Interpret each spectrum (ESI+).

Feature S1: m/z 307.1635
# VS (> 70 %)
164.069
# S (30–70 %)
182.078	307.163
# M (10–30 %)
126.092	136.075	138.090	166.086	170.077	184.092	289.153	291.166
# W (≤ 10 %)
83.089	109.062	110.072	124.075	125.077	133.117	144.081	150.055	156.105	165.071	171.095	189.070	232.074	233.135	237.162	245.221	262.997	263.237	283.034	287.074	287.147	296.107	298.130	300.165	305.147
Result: Ion formula C16H23N2O4+; adduct and structure open. (p = 0.98). tR 186 s.
Peak formulas, by exact mass: 124.075: C7H10NO+; 126.092: C7H12NO+; 136.075: C8H10NO+; 138.090: C8H12NO+; 150.055: C8H8NO2+; 164.069: C9H10NO2+; 166.086: C9H12NO2+; 289.153: C16H21N2O3+ (loss of H2O); 307.163: precursor

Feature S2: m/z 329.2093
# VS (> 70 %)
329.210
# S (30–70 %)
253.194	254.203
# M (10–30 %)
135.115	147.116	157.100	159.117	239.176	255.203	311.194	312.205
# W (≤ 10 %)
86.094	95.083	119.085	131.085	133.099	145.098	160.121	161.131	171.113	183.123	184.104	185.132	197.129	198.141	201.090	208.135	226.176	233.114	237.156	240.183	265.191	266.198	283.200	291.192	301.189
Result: Ion formula C21H29O3+; adduct and structure open. Class: Steroids and steroid derivatives. (p = 1.00). tR 221 s.
Peak formulas, by exact mass: 119.085: C9H11+; 131.085: C10H11+; 133.099: C10H13+; 135.115: C10H15+; 147.116: C11H15+; 157.100: C12H13+; 159.117: C12H15+; 161.131: C12H17+; 185.132: C14H17+; 201.090: C13H13O2+; 233.114: C14H17O3+ (loss of C7H12); 253.194: C19H25+ (loss of C2H4O3); 265.191: C20H25+ (loss of CH2O2 + H2O); 291.192: C18H27O3+ (loss of C3H2); 329.210: precursor

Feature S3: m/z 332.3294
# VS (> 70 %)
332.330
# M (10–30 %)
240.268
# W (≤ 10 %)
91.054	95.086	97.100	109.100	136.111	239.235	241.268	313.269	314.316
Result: [M]+ of C23H42N: Benzyl-dimethyl-tetradecylammonium, CCCCCCCCCCCCCC[N+](C)(C)Cc1ccccc1, or an isomer much like it. Class: Benzene and substituted derivatives. (p = 0.94). tR 491 s.
Peak formulas, by exact mass: 91.054: C7H7+; 95.086: C7H11+; 109.100: C8H13+; 240.268: C16H34N+ (loss of C7H8); 332.330: precursor
Candidates for C23H42N [M]+, with the chance of each: Benzyl-dimethyl-tetradecylammonium, CCCCCCCCCCCCCC[N+](C)(C)Cc1ccccc1, p=94%; other, p=6%

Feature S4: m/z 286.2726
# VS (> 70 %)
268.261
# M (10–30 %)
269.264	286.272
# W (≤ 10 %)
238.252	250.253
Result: Ion formula C17H36NO2+; adduct and structure open. (p = 1.00). tR 387 s.
Peak formulas, by exact mass: 238.252: C16H32N+ (loss of CH4O2); 250.253: C17H32N+ (loss of 2 H2O); 268.261: C17H34NO+ (loss of H2O); 286.272: precursor

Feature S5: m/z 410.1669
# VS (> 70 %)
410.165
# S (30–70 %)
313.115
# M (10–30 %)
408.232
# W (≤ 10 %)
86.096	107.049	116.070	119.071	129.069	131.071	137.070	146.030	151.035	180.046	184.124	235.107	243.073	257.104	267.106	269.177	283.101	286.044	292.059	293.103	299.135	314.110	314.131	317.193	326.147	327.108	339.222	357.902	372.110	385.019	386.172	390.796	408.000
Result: Ion C20H25N3NaO5+, likely [M+Na]+ of C20H25N3O5; structure open. Class: Carboxylic acids and derivatives. This ion alone may not settle the call. (p = 0.93). tR 195 s.
Peak formulas, by exact mass: 86.096: C5H12N+; 107.049: C7H7O+; 116.070: C5H10NO2+; 119.071: C5H11O3+; 129.069: C10H9+; 137.070: C7H9N2O+; 283.101: C14H16N2NaO3+; 386.172: C20H24N3O5+ (loss of HNa); 410.165: precursor

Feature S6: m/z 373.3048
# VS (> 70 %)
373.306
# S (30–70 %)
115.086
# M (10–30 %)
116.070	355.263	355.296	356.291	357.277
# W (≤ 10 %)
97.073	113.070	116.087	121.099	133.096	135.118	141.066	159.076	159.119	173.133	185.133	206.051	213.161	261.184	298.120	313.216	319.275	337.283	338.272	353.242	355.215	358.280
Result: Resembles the [M+H]+ spectrum of (3-hydroxypentadecanoyl)lysine (CCCCCCCCCCCCC(O)CC(=O)NC(CCCCN)C(=O)O, m/z 387.3217); the precursor differs by -CH2. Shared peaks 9, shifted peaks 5. So [M+H]+ of C20H40N2O4. Treat the relationship as a lead only. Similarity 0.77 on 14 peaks. tR 356 s.
Peak formulas, by exact mass: 115.086: C5H11N2O+; 116.070: C5H10NO2+; 121.099: C9H13+; 133.096: C5H13N2O2+; 141.066: C6H9N2O2+; 159.076: C6H11N2O3+; 319.275: C20H35N2O+ (loss of 3 H2O); 337.283: C20H37N2O2+ (loss of 2 H2O); 355.296: C20H39N2O3+ (loss of H2O); 373.306: precursor

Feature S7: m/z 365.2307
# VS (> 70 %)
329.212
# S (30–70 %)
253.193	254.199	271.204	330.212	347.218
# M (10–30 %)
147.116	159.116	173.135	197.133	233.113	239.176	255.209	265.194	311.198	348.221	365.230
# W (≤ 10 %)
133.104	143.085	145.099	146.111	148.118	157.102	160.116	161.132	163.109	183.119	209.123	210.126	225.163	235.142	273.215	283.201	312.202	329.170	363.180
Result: Ion formula C21H33O5+; adduct and structure open. Class: Steroids and steroid derivatives. (p = 1.00). tR 221 s.
Peak formulas, by exact mass: 143.085: C11H11+; 145.099: C11H13+; 147.116: C11H15+; 159.116: C12H15+; 161.132: C12H17+; 197.133: C15H17+; 253.193: C19H25+; 255.209: C19H27+; 265.194: C20H25+; 271.204: C19H27O+ (loss of C2H6O4); 311.198: C21H27O2+ (loss of 3 H2O); 329.212: C21H29O3+ (loss of 2 H2O); 347.218: C21H31O4+ (loss of H2O); 365.230: precursor

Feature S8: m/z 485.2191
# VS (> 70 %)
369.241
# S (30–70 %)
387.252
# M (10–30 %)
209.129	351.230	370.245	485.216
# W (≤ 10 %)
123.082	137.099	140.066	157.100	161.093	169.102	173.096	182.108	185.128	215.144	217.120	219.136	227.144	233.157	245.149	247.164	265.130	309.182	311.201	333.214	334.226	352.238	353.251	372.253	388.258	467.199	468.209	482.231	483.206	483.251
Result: Ion formula C24H37O8S+; adduct and structure open. Class: Steroids and steroid derivatives. (p = 0.99). tR 265 s.
Peak formulas, by exact mass: 157.100: C12H13+; 169.102: C10H17S+; 173.096: C12H13O+; 227.144: C13H23OS+; 369.241: C21H37O3S+; 387.252: C24H35O4+ (loss of H2O4S); 485.216: precursor

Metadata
Species: Mus musculus
MS platform: maXis
Study design: Fecal metabolomics of mice on high-fat or normal chow diet across NAFLD, NASH and HCC models, including knockouts of immune genes (Iga, Cd8a, Rag1) and antibiotic treatment. The design compares immune-deficient mice with wild-type controls and diets.
This injection: extract: ethanol-water (9:1); strain: C57Bl/6; time: 6 months; health: obese only; genotype: wild type; antibiotics: none; treatment: high-fat diet; material: feces; method: reverse phase C18, ESI positive, maXis Impact HD
Study: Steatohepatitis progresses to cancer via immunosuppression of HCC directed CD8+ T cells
